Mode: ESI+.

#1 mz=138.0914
52.974 (rel. 1)
65.039 (rel. 4) <C5H5+ loss of C3H7NO>
67.054 (rel. 24) <C5H7+ loss of C3H5NO>
69.034 (rel. 1) <C4H5O+ loss of C4H7N>
80.049 (rel. 1)
82.065 (rel. 3) <C5H8N+ loss of C3H4O>
92.050 (rel. 2) <C6H6N+ loss of C2H6O>
93.070 (rel. 4) <C7H9+ loss of CH3NO>
94.065 (rel. 1) <C6H8N+ loss of C2H4O>
95.049 (rel. 7) <C6H7O+ loss of C2H5N>
95.073 (rel. 3)
95.086 (rel. 2) <C7H11+ loss of HNCO>
96.045 (rel. 4) <C5H6NO+ loss of C3H6>
96.081 (rel. 2) <C6H10N+ loss of C2H2O>
110.060 (rel. 8) <C6H8NO+ loss of C2H4>
110.093 (rel. 2)
110.097 (rel. 12) <C7H12N+ loss of CO>
120.045 (rel. 6)
120.081 (rel. 5) <C8H10N+ loss of H2O>
121.032 (rel. 3)
123.068 (rel. 3) <C7H9NO+•>
138.091 (rel. 100) <precursor>
Ion formula C8H12NO+; adduct and structure open. Retention 8.9 min.

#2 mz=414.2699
70.065 (rel. 4)
89.060 (rel. 6) <C4H9O2+>
114.092 (rel. 7) <C6H12NO+>
158.118 (rel. 5) <C8H16NO2+>
176.128 (rel. 3)
202.144 (rel. 8) <C10H20NO3+>
246.170 (rel. 13)
264.181 (rel. 100) <C12H26NO5+>
308.207 (rel. 67) <C14H30NO6+>
352.233 (rel. 37) <C16H34NO7+ loss of C2H6O2>
414.270 (rel. 82) <precursor>
Ion formula C18H40NO9+; adduct and structure open. Retention 8.9 min.

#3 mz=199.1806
69.070 (rel. 4) <C5H9+>
74.097 (rel. 100) <C4H12N+>
81.070 (rel. 4)
83.086 (rel. 5) <C6H11+>
85.076 (rel. 7) <C4H9N2+>
100.076 (rel. 33) <C5H10NO+ loss of C6H13N>
111.044 (rel. 3)
125.060 (rel. 4)
142.098 (rel. 60)
143.086 (rel. 5)
144.998 (rel. 6)
171.117 (rel. 3)
181.086 (rel. 3)
184.096 (rel. 3)
184.993 (rel. 11)
185.013 (rel. 3)
199.181 (rel. 46) <precursor>
Ion C11H23N2O+, likely [M+H]+ of C11H22N2O; structure open. Class: Organic carbonic acids and derivatives. Retention 8.3 min.
Structure candidates for C11H22N2O [M+H]+, most likely first: 3-cyclohexyl-1,1-diethylurea, CCN(CC)C(=O)NC1CCCCC1: 27%; none of these: 73%

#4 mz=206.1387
58.065 (rel. 8) <C3H8N+>
69.070 (rel. 4) <C5H9+>
74.024 (rel. 8) <C2H4NO2+>
76.076 (rel. 100) <C3H10NO+>
85.065 (rel. 3) <C5H9O+>
95.049 (rel. 3) <C6H7O+>
102.055 (rel. 26) <C4H8NO2+ from *C(=O)NCCCO>
103.076 (rel. 5) <C5H11O2+ from *C(O)C(C)(C)CO>
116.053 (rel. 6)
136.076 (rel. 3)
170.118 (rel. 17) <C9H16NO2+ loss of 2 H2O>
178.087 (rel. 4)
188.071 (rel. 3)
188.091 (rel. 4)
188.108 (rel. 4)
188.128 (rel. 40) <C9H18NO3+ loss of H2O>
206.139 (rel. 74) <precursor>
Dexpanthenol, C9H19NO4, [M+H]+, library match (level 2). SMILES CC(C)(CO)C(O)C(=O)NCCCO. Class: Fatty Acyls. Retention 8.2 min.

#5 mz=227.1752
69.070 (rel. 1) <C5H9+>
96.081 (rel. 10) <C6H10N+>
113.108 (rel. 2) <C6H13N2+>
114.092 (rel. 8) <C6H12NO+>
115.076 (rel. 1)
185.096 (rel. 1)
199.112 (rel. 1)
209.165 (rel. 17) <C12H21N2O+ loss of H2O>
227.176 (rel. 100) <precursor>
Ion formula C12H23N2O2+; adduct and structure open. Retention 9.0 min.

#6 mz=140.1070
58.065 (rel. 1)
74.097 (rel. 1)
83.049 (rel. 3) <C5H7O+ loss of C3H7N>
84.045 (rel. 6) <C4H6NO+ loss of C4H8>
94.065 (rel. 1) <C6H8N+ loss of C2H6O>
95.086 (rel. 2) <C7H11+ loss of CH3NO>
98.060 (rel. 1)
98.097 (rel. 6) <C6H12N+ loss of C2H2O>
112.076 (rel. 1) <C6H10NO+ loss of C2H4>
122.060 (rel. 2)
122.097 (rel. 21) <C8H12N+ loss of H2O>
123.081 (rel. 4) <C8H11O+ loss of NH3>
125.047 (rel. 8)
140.107 (rel. 100) <precursor>
Ion C8H14NO+, likely [M+H]+ of C8H13NO; structure open. Retention 8.6 min.
Structure candidates for C8H13NO [M+H]+, most likely first: 5-imino-3,3-dimethylcyclohexan-1-one, CC1(C)CC(=N)CC(=O)C1: 21%; CC1=CC(=O)CC(C)(C)N1 (in silico): 3%; none of these: 76%

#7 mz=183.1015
57.045 (rel. 39)
81.070 (rel. 18) <C6H9+>
93.070 (rel. 15) <C7H9+ loss of C3H6O3>
95.049 (rel. 23) <C6H7O+ loss of C4H8O2>
95.086 (rel. 33) <C7H11+ loss of C3H4O3>
99.044 (rel. 22) <C5H7O2+ loss of C5H8O>
104.964 (rel. 18)
105.034 (rel. 21) <C7H5O+ loss of C3H10O2>
109.065 (rel. 14) <C7H9O+ loss of C3H6O2>
109.101 (rel. 12) <C8H13+ loss of C2H2O3>
113.060 (rel. 12) <C6H9O2+ loss of C4H6O>
119.086 (rel. 24) <C9H11+ loss of CH2O2 + H2O>
121.102 (rel. 15) <C9H13+ loss of CH2O3>
123.044 (rel. 26) <C7H7O2+ loss of C3H8O>
123.081 (rel. 60) <C8H11O+ loss of C2H4O2>
124.076 (rel. 11)
125.060 (rel. 16) <C7H9O2+ loss of C3H6O>
134.956 (rel. 18)
137.060 (rel. 18) <C8H9O2+ loss of C2H6O>
137.096 (rel. 39) <C9H13O+ loss of CH2O2>
139.087 (rel. 12)
142.061 (rel. 47)
144.998 (rel. 33)
150.951 (rel. 41)
150.969 (rel. 15)
151.039 (rel. 13)
156.077 (rel. 21)
165.055 (rel. 12)
165.067 (rel. 11)
165.091 (rel. 47) <C10H13O2+ loss of H2O>
165.103 (rel. 43)
165.139 (rel. 13)
168.962 (rel. 17)
171.014 (rel. 18)
183.102 (rel. 100) <precursor>
Ion formula C10H15O3+; adduct and structure open. Retention 9.2 min.

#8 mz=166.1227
117.070 (rel. 3)
120.081 (rel. 5) <C8H10N+ loss of C2H6O>
124.076 (rel. 6) <C7H10NO+ loss of C3H6>
138.055 (rel. 4)
138.092 (rel. 8) <C8H12NO+ loss of C2H4>
148.076 (rel. 15)
148.112 (rel. 100) <C10H14N+ loss of H2O>
166.123 (rel. 37) <precursor>
Ion formula C10H16NO+; adduct and structure open. Retention 9.1 min.

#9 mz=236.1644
91.054 (rel. 63) <C7H7+>
101.060 (rel. 6) <C5H9O2+>
136.112 (rel. 4) <C9H14N+>
144.102 (rel. 27) <C7H14NO2+ loss of C7H8>
218.118 (rel. 4)
236.165 (rel. 100) <precursor>
Ion C14H22NO2+, likely [M]+ of C14H22NO2; structure open. Retention 9.3 min.
Structure candidates for C14H22NO2 [M]+, most likely first: C[N+](C)(CCCCC(=O)O)Cc1ccccc1 (in silico): 17%; none of these: 83%

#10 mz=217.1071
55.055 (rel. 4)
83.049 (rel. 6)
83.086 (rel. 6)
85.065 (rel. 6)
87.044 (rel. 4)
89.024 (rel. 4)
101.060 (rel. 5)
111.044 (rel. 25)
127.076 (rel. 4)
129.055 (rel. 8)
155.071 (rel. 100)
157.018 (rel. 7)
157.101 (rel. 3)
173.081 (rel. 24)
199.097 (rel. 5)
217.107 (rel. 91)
Unassigned. Retention 9.3 min.

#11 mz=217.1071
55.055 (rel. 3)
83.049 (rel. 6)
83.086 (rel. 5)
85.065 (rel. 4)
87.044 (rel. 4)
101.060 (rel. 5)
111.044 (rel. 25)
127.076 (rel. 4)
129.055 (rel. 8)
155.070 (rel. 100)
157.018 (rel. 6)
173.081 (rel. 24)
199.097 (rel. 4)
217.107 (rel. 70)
Not annotated. Retention 8.4 min.

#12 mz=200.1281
56.050 (rel. 2) <C3H6N+>
57.034 (rel. 1) <C3H5O+>
57.070 (rel. 1) <C4H9+>
58.065 (rel. 1) <C3H8N+>
59.049 (rel. 1) <C3H7O+>
69.034 (rel. 11) <C4H5O+>
70.065 (rel. 5) <C4H8N+>
72.081 (rel. 1) <C4H10N+>
74.097 (rel. 3) <C4H12N+>
75.100 (rel. 1)
86.060 (rel. 1) <C4H8NO+>
88.076 (rel. 3) <C4H10NO+>
96.081 (rel. 2) <C6H10N+>
100.076 (rel. 1) <C5H10NO+>
102.055 (rel. 1) <C4H8NO2+ loss of C6H10O>
102.091 (rel. 1) <C5H12NO+ loss of C5H6O2>
110.096 (rel. 1) <C7H12N+ loss of C3H6O3>
114.092 (rel. 6) <C6H12NO+ loss of C4H6O2>
126.091 (rel. 2) <C7H12NO+ loss of C3H6O2>
127.075 (rel. 1) <C7H11O2+ loss of C3H7NO>
138.092 (rel. 1) <C8H12NO+ loss of C2H6O2>
140.071 (rel. 1) <C7H10NO2+ loss of C3H8O>
142.087 (rel. 1) <C7H12NO2+ loss of C3H6O>
142.104 (rel. 1)
143.070 (rel. 3) <C7H11O3+ loss of C3H7N>
144.998 (rel. 1)
182.081 (rel. 1)
182.118 (rel. 3) <C10H16NO2+ loss of H2O>
182.135 (rel. 2)
186.024 (rel. 3)
200.128 (rel. 100) <precursor>
Ion formula C10H18NO3+; adduct and structure open. Retention 8.1 min.

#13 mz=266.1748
58.065 (rel. 2) <C3H8N+>
71.049 (rel. 13) <C4H7O+>
91.054 (rel. 38) <C7H7+>
113.060 (rel. 1)
116.107 (rel. 1)
131.070 (rel. 7) <C6H11O3+>
136.112 (rel. 11) <C9H14N+>
156.103 (rel. 2) <C8H14NO2+>
158.118 (rel. 3) <C8H16NO2+>
174.113 (rel. 15) <C8H16NO3+ loss of C7H8>
248.129 (rel. 1)
248.164 (rel. 2)
266.175 (rel. 100) <precursor>
Ion formula C15H24NO3+; adduct and structure open. Retention 8.5 min.

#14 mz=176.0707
81.034 (rel. 1) <C5H5O+ loss of C5H5NO>
108.045 (rel. 5) <C6H6NO+ loss of C4H4O>
118.963 (rel. 1)
126.055 (rel. 11) <C6H8NO2+ loss of C4H2>
133.052 (rel. 1)
146.060 (rel. 1)
148.076 (rel. 15) <C9H10NO+ loss of CO>
158.060 (rel. 1) <C10H8NO+ loss of H2O>
161.010 (rel. 1)
162.013 (rel. 2)
176.071 (rel. 100) <precursor>
Ion formula C10H10NO2+; adduct and structure open. Retention 9.1 min.

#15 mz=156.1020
58.065 (rel. 11) <C3H8N+ loss of C5H6O2>
67.054 (rel. 1) <C5H7+ loss of C3H7NO2>
69.070 (rel. 1) <C5H9+ loss of C3H5NO2>
74.060 (rel. 1) <C3H8NO+ loss of C5H6O>
83.049 (rel. 1) <C5H7O+ loss of C3H7NO>
86.060 (rel. 1) <C4H8NO+ loss of C4H6O>
93.070 (rel. 1) <C7H9+ loss of CH5NO2>
95.086 (rel. 1) <C7H11+ loss of CH3NO2>
96.045 (rel. 1) <C5H6NO+ loss of C3H8O>
97.065 (rel. 1) <C6H9O+ loss of C2H5NO>
98.060 (rel. 2) <C5H8NO+ loss of C3H6O>
100.076 (rel. 1) <C5H10NO+ loss of C3H4O>
109.967 (rel. 1)
110.060 (rel. 1) <C6H8NO+ loss of C2H6O>
110.072 (rel. 1)
110.097 (rel. 2) <C7H12N+ loss of CH2O2>
111.081 (rel. 1) <C7H11O+ loss of CH3NO>
112.076 (rel. 4) <C6H10NO+ loss of C2H4O>
113.060 (rel. 1) <C6H9O2+ loss of C2H5N>
114.092 (rel. 3) <C6H12NO+ loss of C2H2O>
128.107 (rel. 2) <C7H14NO+ loss of CO>
138.055 (rel. 2)
138.092 (rel. 9) <C8H12NO+ loss of H2O>
139.076 (rel. 3) <C8H11O2+ loss of NH3>
156.102 (rel. 100) <precursor>
Ion formula C8H14NO2+; adduct and structure open. Retention 8.8 min.

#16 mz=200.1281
56.050 (rel. 2) <C3H6N+>
57.070 (rel. 2) <C4H9+>
69.034 (rel. 10) <C4H5O+>
70.065 (rel. 5) <C4H8N+>
71.086 (rel. 1) <C5H11+>
74.097 (rel. 8) <C4H12N+>
75.100 (rel. 4)
83.086 (rel. 1) <C6H11+>
88.076 (rel. 5) <C4H10NO+>
93.070 (rel. 5) <C7H9+>
96.081 (rel. 10) <C6H10N+>
100.076 (rel. 3) <C5H10NO+>
101.079 (rel. 2)
102.091 (rel. 3) <C5H12NO+ loss of C5H6O2>
114.091 (rel. 8) <C6H12NO+ loss of C4H6O2>
116.966 (rel. 2)
124.112 (rel. 2) <C8H14N+ loss of C2H4O3>
126.092 (rel. 3) <C7H12NO+ loss of C3H6O2>
127.076 (rel. 1) <C7H11O2+ loss of C3H7NO>
142.087 (rel. 1) <C7H12NO2+ loss of C3H6O>
142.104 (rel. 2)
143.070 (rel. 3) <C7H11O3+ loss of C3H7N>
143.101 (rel. 1)
144.052 (rel. 2)
144.997 (rel. 2)
154.042 (rel. 1)
156.081 (rel. 3)
159.014 (rel. 2)
160.013 (rel. 1)
182.053 (rel. 3)
182.081 (rel. 3)
182.118 (rel. 4) <C10H16NO2+ loss of H2O>
182.135 (rel. 5)
186.013 (rel. 2)
186.024 (rel. 6)
200.128 (rel. 100) <precursor>
Ion formula C10H18NO3+; adduct and structure open. Retention 8.5 min.

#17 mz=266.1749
58.065 (rel. 5) <C3H8N+>
96.044 (rel. 4)
107.049 (rel. 22) <C7H7O+>
132.102 (rel. 51) <C6H14NO2+>
135.081 (rel. 100) <C9H11O+>
221.067 (rel. 4)
248.092 (rel. 5)
248.128 (rel. 7)
248.164 (rel. 5) <C15H22NO2+ loss of H2O>
266.175 (rel. 54) <precursor>
Ion formula C15H24NO3+; adduct and structure open. Retention 9.2 min.

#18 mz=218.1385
56.050 (rel. 10) <C3H6N+>
58.065 (rel. 4)
69.034 (rel. 33) <C4H5O+>
70.065 (rel. 17) <C4H8N+>
72.081 (rel. 11) <C4H10N+>
84.081 (rel. 5) <C5H10N+>
87.044 (rel. 3)
88.076 (rel. 23) <C4H10NO+>
96.081 (rel. 7) <C6H10N+>
114.091 (rel. 30) <C6H12NO+>
127.076 (rel. 24) <C7H11O2+ loss of C3H9NO2>
132.102 (rel. 89) <C6H14NO2+ loss of C4H6O2>
143.071 (rel. 21) <C7H11O3+ loss of C3H9NO>
155.070 (rel. 5) <C8H11O3+ loss of C2H9NO>
156.074 (rel. 13)
158.017 (rel. 7)
174.084 (rel. 5)
182.118 (rel. 5) <C10H16NO2+ loss of 2 H2O>
200.128 (rel. 100) <C10H18NO3+ loss of H2O>
218.139 (rel. 28) <precursor>
Ion formula C10H20NO4+; adduct and structure open. Retention 8.4 min.

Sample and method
Mass spectrometer: Q Exactive HF
Study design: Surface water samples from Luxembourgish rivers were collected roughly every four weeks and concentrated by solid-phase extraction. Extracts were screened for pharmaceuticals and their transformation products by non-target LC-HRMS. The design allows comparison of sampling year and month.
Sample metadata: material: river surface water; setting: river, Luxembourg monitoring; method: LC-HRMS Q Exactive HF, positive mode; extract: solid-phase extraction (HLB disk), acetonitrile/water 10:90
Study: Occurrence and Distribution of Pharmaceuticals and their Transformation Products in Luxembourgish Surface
